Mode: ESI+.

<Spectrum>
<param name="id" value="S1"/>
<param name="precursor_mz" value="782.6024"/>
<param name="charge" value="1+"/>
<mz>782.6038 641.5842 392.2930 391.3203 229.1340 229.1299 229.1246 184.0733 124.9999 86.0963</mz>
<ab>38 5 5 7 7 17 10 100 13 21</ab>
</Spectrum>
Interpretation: The ion is C45H85NO7P+. Class: Glycerophospholipids. (p = 0.94). Collision energy 30.
Assigned peaks: 782.6038: C45H85NO7P+ (precursor); 641.5842: C43H77O3+ (C2H8NO4P lost); 392.2930: C20H43NO4P+; 391.3203: C25H43O3+; 184.0733: C5H15NO4P+; 124.9999: C2H6O4P+; 86.0963: C5H12N+

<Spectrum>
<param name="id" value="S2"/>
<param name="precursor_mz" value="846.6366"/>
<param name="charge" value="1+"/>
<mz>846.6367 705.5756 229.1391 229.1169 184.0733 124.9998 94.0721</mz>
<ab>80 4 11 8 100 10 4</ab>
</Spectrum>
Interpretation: Lipid: PC O-42:7 (C50H88NO7P, [M+H]+). Only the total of carbons and double bonds is known. Collision energy 30.
Assigned peaks: 846.6367: C50H89NO7P+ (precursor); 184.0733: C5H15NO4P+; 124.9998: C2H6O4P+

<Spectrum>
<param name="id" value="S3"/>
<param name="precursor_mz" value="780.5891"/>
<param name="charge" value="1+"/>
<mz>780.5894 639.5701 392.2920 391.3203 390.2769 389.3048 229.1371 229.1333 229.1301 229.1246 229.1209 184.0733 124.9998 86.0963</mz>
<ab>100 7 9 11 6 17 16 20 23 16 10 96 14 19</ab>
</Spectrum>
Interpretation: The ion is C45H83NO7P+. Class: Glycerophospholipids. (p = 0.98). Collision energy 30.
Assigned peaks: 780.5894: C45H83NO7P+ (precursor); 639.5701: C43H75O3+ (C2H8NO4P lost); 392.2920: C20H43NO4P+; 391.3203: C25H43O3+; 390.2769: C20H41NO4P+; 389.3048: C25H41O3+; 184.0733: C5H15NO4P+; 124.9998: C2H6O4P+; 86.0963: C5H12N+

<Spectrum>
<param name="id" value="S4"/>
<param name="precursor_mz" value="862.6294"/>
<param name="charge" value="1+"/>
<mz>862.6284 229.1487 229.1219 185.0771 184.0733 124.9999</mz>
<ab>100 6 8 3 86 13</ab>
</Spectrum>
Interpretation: [M+H]+ of PC 42:6, C50H88NO8P (rule-based lipid annotation). Collision energy 30.
Assigned peaks: 862.6284: C50H89NO8P+ (precursor); 184.0733: C5H15NO4P+; 124.9999: C2H6O4P+

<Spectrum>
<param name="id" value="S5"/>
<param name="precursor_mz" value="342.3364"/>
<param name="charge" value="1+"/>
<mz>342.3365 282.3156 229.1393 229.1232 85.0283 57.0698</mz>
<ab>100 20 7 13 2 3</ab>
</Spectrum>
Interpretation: The ion is C21H44NO2+. (p = 0.95). Collision energy 30.
Assigned peaks: 342.3365: C21H44NO2+ (precursor); 282.3156: C19H40N+ (C2H4O2 lost); 85.0283: C4H5O2+; 57.0698: C4H9+
Candidates for C21H43NO2 [M+H]+, with the chance of each: 3-(octadecylamino)propanoic acid, CCCCCCCCCCCCCCCCCCNCCC(=O)O: 37%; 3-(16-methylheptadecylamino)propanoic acid, CC(C)CCCCCCCCCCCCCCCNCCC(=O)O: 4%; none of these: 59%

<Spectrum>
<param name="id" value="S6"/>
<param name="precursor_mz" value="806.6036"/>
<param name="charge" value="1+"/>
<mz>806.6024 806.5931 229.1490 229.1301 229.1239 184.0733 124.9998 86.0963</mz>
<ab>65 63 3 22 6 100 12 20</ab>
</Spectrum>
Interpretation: The ion is C47H85NO7P+. Class: Glycerophospholipids. (p = 0.99). Collision energy 30.
Assigned peaks: 806.6024: C47H85NO7P+ (precursor); 184.0733: C5H15NO4P+; 124.9998: C2H6O4P+; 86.0963: C5H12N+

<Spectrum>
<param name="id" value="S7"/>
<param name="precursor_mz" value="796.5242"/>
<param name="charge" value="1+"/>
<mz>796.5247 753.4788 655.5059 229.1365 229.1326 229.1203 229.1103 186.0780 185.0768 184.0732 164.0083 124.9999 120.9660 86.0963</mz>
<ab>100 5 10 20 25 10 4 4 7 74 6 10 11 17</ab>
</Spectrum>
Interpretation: The ion is C45H76NNaO7P+. Class: Glycerophospholipids. This ion alone may not settle the call. (p = 0.97). Collision energy 30.
Assigned peaks: 796.5247: C45H76NNaO7P+ (precursor); 164.0083: C2H8NNaO4P+; 86.0963: C5H12N+

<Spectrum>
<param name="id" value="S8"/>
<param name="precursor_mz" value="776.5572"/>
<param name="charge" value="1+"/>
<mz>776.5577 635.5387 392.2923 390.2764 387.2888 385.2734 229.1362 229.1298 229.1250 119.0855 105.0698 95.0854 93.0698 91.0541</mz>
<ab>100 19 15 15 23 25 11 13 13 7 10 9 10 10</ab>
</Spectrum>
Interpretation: The ion is C45H79NO7P+. (p = 0.99). Collision energy 30.
Assigned peaks: 776.5577: C45H79NO7P+ (precursor); 635.5387: C43H71O3+ (C2H8NO4P lost); 392.2923: C20H43NO4P+; 390.2764: C20H41NO4P+; 387.2888: C25H39O3+; 385.2734: C25H37O3+; 119.0855: C9H11+; 105.0698: C8H9+; 95.0854: C7H11+; 93.0698: C7H9+; 91.0541: C7H7+

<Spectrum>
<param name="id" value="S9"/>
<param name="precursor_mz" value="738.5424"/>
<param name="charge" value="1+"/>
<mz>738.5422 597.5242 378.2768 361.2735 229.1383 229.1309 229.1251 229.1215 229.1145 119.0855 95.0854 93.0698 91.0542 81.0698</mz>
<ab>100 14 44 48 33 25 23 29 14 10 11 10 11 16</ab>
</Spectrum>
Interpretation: Likely formula C42H76NO7P ([M+H]+, ion C42H77NO7P+). (p = 0.98). Collision energy 30.
Assigned peaks: 738.5422: C42H77NO7P+ (precursor); 597.5242: C40H69O3+ (C2H8NO4P lost); 378.2768: C19H41NO4P+; 361.2735: C23H37O3+; 119.0855: C9H11+; 95.0854: C7H11+; 93.0698: C7H9+; 91.0542: C7H7+; 81.0698: C6H9+

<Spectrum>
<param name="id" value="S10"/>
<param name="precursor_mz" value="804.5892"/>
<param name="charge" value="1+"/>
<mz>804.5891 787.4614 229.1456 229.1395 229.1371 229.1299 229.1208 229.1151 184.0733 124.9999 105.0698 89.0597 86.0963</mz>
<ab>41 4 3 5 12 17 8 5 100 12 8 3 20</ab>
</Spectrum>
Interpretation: Tentative composition C47H83NO7P+. (p = 0.76). Collision energy 30.
Assigned peaks: 804.5891: C47H83NO7P+ (precursor); 184.0733: C5H15NO4P+; 124.9999: C2H6O4P+; 105.0698: C8H9+; 86.0963: C5H12N+

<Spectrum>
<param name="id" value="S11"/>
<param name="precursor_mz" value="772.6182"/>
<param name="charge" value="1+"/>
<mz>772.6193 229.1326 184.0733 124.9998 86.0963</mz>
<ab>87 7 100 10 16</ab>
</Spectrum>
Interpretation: Lipid: PC O-36:2 (C44H86NO7P, [M+H]+). Only the total of carbons and double bonds is known. Collision energy 30.
Assigned peaks: 772.6193: C44H87NO7P+ (precursor); 184.0733: C5H15NO4P+; 124.9998: C2H6O4P+; 86.0963: C5H12N+

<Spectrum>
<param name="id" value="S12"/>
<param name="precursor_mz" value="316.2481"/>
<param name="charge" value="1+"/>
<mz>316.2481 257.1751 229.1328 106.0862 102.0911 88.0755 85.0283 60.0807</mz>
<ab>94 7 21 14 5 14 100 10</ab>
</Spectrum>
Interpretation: Lipid: CAR 10:0 (C17H33NO4, [M+H]+). Collision energy 30.
Assigned peaks: 316.2481: C17H34NO4+ (precursor); 257.1751: C14H25O4+ (C3H9N lost); 106.0862: C4H12NO2+; 102.0911: C5H12NO+; 88.0755: C4H10NO+; 85.0283: C4H5O2+; 60.0807: C3H10N+

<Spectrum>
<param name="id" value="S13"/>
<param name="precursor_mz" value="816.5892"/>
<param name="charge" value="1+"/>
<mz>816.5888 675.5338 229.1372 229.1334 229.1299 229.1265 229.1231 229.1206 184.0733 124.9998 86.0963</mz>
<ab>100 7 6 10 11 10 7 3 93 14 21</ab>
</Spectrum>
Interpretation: Lipid: PC O-40:8 (C48H82NO7P, [M+H]+). Collision energy 30.
Assigned peaks: 816.5888: C48H83NO7P+ (precursor); 184.0733: C5H15NO4P+; 124.9998: C2H6O4P+; 86.0963: C5H12N+

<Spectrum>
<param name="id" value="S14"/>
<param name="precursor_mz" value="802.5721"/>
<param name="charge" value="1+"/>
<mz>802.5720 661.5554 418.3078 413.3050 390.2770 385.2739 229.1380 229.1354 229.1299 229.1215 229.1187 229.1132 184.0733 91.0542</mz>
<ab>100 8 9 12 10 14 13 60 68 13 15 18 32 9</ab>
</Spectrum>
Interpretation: The ion is C45H82NNaO7P+. Class: Glycerophospholipids. This ion alone may not settle the call. (p = 0.93). Collision energy 30.
Assigned peaks: 802.5720: C45H82NNaO7P+ (precursor); 661.5554: C41H76NO3P+•; 413.3050: C27H41O3+; 385.2739: C25H37O3+; 91.0542: C7H7+

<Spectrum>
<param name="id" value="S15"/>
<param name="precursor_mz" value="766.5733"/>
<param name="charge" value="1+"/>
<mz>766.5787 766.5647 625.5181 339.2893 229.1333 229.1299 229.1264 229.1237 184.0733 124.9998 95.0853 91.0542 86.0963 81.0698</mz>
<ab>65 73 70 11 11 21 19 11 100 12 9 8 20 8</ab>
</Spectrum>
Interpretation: ether phosphatidylcholine; PC O-36:5; C44H80NO7P; [M+H]+. Collision energy 30.
Assigned peaks: 766.5787: C44H81NO7P+ (precursor); 339.2893: C21H39O3+; 184.0733: C5H15NO4P+; 124.9998: C2H6O4P+; 95.0853: C7H11+; 91.0542: C7H7+; 86.0963: C5H12N+; 81.0698: C6H9+

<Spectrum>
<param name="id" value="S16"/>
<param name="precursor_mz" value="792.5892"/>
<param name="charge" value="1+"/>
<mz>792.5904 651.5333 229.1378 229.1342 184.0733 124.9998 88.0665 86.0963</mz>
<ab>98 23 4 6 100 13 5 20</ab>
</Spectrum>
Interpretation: [M+H]+ of PC O-38:6, C46H82NO7P (rule-based lipid annotation). Collision energy 30.
Assigned peaks: 792.5904: C46H83NO7P+ (precursor); 184.0733: C5H15NO4P+; 124.9998: C2H6O4P+; 86.0963: C5H12N+

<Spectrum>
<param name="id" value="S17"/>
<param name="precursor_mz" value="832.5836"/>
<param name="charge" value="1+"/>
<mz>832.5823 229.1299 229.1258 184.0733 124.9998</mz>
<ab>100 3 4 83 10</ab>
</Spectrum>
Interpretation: [M+H]+ of PC 40:7, C48H82NO8P (rule-based lipid annotation). Collision energy 30.
Assigned peaks: 832.5823: C48H83NO8P+ (precursor); 184.0733: C5H15NO4P+; 124.9998: C2H6O4P+

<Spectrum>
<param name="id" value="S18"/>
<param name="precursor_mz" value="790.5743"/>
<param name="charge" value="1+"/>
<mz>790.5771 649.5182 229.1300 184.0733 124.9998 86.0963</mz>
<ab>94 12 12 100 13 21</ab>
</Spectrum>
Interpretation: Lipid: PC O-38:7 (C46H80NO7P, [M+H]+). Collision energy 30.
Assigned peaks: 790.5771: C46H81NO7P+ (precursor); 184.0733: C5H15NO4P+; 124.9998: C2H6O4P+; 86.0963: C5H12N+

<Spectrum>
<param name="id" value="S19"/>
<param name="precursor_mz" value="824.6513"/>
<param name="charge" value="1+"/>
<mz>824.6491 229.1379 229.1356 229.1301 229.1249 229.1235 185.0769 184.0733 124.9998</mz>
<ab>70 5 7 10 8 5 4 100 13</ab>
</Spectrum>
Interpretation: Lipid: PC O-40:4 (C48H90NO7P, [M+H]+). Collision energy 30.
Assigned peaks: 824.6491: C48H91NO7P+ (precursor); 184.0733: C5H15NO4P+; 124.9998: C2H6O4P+

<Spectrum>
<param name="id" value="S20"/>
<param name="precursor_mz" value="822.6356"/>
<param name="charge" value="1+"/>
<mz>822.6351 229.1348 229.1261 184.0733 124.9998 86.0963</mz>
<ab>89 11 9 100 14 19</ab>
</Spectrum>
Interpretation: Lipid: PC O-40:5 (C48H88NO7P, [M+H]+). Only the total of carbons and double bonds is known. Collision energy 30.
Assigned peaks: 822.6351: C48H89NO7P+ (precursor); 184.0733: C5H15NO4P+; 124.9998: C2H6O4P+; 86.0963: C5H12N+

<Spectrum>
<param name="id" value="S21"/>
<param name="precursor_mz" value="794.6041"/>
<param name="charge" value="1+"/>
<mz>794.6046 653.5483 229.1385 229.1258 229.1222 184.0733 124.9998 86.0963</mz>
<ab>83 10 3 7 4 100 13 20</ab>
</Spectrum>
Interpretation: Lipid: PC O-38:5 (C46H84NO7P, [M+H]+). Only the total of carbons and double bonds is known. Collision energy 30.
Assigned peaks: 794.6046: C46H85NO7P+ (precursor); 184.0733: C5H15NO4P+; 124.9998: C2H6O4P+; 86.0963: C5H12N+

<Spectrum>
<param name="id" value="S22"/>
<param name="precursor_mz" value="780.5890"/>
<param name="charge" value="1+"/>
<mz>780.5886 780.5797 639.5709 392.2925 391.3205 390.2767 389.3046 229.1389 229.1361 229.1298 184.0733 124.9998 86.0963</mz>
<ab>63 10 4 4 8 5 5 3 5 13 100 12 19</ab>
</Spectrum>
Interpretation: The ion is C45H83NO7P+. (p = 0.98). Collision energy 30.
Assigned peaks: 780.5886: C45H83NO7P+ (precursor); 639.5709: C43H75O3+ (C2H8NO4P lost); 391.3205: C25H43O3+; 390.2767: C20H41NO4P+; 389.3046: C25H41O3+; 184.0733: C5H15NO4P+; 124.9998: C2H6O4P+; 86.0963: C5H12N+

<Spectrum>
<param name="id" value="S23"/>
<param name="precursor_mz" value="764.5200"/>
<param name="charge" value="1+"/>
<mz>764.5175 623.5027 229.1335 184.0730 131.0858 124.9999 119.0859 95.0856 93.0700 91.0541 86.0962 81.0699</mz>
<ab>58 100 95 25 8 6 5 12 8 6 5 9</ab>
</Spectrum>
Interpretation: The ion is C43H75NO8P+. Class: Glycerophospholipids. (p = 0.93). Collision energy 30.
Assigned peaks: 764.5175: C43H75NO8P+ (precursor); 623.5027: C41H67O4+ (C2H8NO4P lost); 184.0730: C5H15NO4P+; 131.0858: C10H11+; 124.9999: C2H6O4P+; 119.0859: C9H11+; 95.0856: C7H11+; 93.0700: C7H9+; 91.0541: C7H7+; 86.0962: C5H12N+; 81.0699: C6H9+

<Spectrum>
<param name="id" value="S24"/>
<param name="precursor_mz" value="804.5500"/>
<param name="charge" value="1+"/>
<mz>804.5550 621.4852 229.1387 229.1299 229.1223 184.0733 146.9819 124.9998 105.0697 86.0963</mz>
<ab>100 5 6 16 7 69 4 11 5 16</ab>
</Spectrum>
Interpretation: Likely formula C46H78NO8P ([M+H]+, ion C46H79NO8P+). (p = 0.94). Collision energy 30.
Assigned peaks: 804.5550: C46H79NO8P+ (precursor); 621.4852: C34H70O7P+ (C12H9NO lost); 184.0733: C5H15NO4P+; 124.9998: C2H6O4P+; 105.0697: C8H9+; 86.0963: C5H12N+

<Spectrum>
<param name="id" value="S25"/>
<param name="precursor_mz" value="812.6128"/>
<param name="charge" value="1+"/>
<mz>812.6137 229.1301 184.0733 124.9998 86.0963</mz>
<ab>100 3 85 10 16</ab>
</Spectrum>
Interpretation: PC 38:3, C46H86NO8P, [M+H]+; phosphatidylcholine by its class-specific fragments. Sum composition; the individual chains are not resolved. Collision energy 30.
Assigned peaks: 812.6137: C46H87NO8P+ (precursor); 184.0733: C5H15NO4P+; 124.9998: C2H6O4P+; 86.0963: C5H12N+

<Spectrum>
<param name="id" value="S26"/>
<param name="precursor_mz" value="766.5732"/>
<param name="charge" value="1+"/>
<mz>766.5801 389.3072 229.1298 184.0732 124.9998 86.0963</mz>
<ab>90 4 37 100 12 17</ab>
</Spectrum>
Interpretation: Lipid: PC O-36:5 (C44H80NO7P, [M+H]+). Collision energy 30.
Assigned peaks: 766.5801: C44H81NO7P+ (precursor); 184.0732: C5H15NO4P+; 124.9998: C2H6O4P+; 86.0963: C5H12N+

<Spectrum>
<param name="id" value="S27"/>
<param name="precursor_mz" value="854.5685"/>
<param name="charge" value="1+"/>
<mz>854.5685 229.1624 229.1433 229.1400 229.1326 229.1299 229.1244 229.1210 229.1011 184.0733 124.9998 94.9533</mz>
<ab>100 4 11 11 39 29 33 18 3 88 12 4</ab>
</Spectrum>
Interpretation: phosphatidylcholine; PC 42:10; C50H80NO8P; [M+H]+. Collision energy 30.
Assigned peaks: 854.5685: C50H81NO8P+ (precursor); 184.0733: C5H15NO4P+; 124.9998: C2H6O4P+; 94.9533: O4P+

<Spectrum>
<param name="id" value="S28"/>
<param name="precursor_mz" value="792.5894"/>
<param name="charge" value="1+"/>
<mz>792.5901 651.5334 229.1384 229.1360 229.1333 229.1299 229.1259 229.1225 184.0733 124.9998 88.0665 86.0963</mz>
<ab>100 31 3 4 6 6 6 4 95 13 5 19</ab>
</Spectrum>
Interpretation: ether phosphatidylcholine; PC O-38:6; C46H82NO7P; [M+H]+. Collision energy 30.
Assigned peaks: 792.5901: C46H83NO7P+ (precursor); 184.0733: C5H15NO4P+; 124.9998: C2H6O4P+; 86.0963: C5H12N+

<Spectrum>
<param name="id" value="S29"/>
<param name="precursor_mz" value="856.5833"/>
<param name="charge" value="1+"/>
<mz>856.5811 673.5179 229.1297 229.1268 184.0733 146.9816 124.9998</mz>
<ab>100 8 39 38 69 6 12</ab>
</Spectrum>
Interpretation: The ion is C48H84NNaO8P+. This ion alone may not settle the call. (p = 0.95). Collision energy 30.
Assigned peaks: 856.5811: C48H84NNaO8P+ (precursor); 146.9816: C2H5NaO4P+

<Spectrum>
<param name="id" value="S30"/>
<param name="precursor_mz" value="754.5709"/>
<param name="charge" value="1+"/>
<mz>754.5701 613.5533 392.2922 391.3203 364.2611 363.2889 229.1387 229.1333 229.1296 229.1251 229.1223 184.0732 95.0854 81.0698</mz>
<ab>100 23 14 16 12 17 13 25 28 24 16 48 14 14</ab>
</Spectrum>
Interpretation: Formula only (level 4): ion C43H81NO7P+; adduct uncertain. Collision energy 30.
Assigned peaks: 754.5701: C43H81NO7P+ (precursor); 613.5533: C41H73O3+ (C2H8NO4P lost); 392.2922: C20H43NO4P+; 391.3203: C25H43O3+; 364.2611: C18H39NO4P+; 363.2889: C23H39O3+; 184.0732: C5H15NO4P+; 95.0854: C7H11+; 81.0698: C6H9+

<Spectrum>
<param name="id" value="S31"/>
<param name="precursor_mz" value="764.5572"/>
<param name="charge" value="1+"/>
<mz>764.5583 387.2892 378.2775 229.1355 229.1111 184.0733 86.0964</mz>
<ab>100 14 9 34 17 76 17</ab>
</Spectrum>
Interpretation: ether phosphatidylcholine; PC O-36:6; C44H78NO7P; [M+H]+. Collision energy 30.
Assigned peaks: 764.5583: C44H79NO7P+ (precursor); 387.2892: C25H39O3+; 378.2775: C19H41NO4P+; 184.0733: C5H15NO4P+; 86.0964: C5H12N+

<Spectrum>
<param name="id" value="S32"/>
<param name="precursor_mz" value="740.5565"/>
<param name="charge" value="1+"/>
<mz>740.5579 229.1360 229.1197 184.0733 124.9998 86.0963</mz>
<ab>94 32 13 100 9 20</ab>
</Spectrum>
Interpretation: Level 3: PC O-34:4 | C42H78NO7P | [M+H]+. Collision energy 30.
Assigned peaks: 740.5579: C42H79NO7P+ (precursor); 184.0733: C5H15NO4P+; 124.9998: C2H6O4P+; 86.0963: C5H12N+

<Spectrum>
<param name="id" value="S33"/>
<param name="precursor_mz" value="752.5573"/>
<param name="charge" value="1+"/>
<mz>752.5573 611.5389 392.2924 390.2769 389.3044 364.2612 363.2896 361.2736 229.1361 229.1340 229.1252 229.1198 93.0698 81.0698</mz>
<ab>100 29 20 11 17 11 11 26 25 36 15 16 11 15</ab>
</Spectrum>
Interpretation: The ion is C43H79NO7P+. Class: Glycerophospholipids. (p = 1.00). Collision energy 30.
Assigned peaks: 752.5573: C43H79NO7P+ (precursor); 611.5389: C41H71O3+ (C2H8NO4P lost); 392.2924: C20H43NO4P+; 390.2769: C20H41NO4P+; 389.3044: C25H41O3+; 364.2612: C18H39NO4P+; 363.2896: C23H39O3+; 361.2736: C23H37O3+; 93.0698: C7H9+; 81.0698: C6H9+
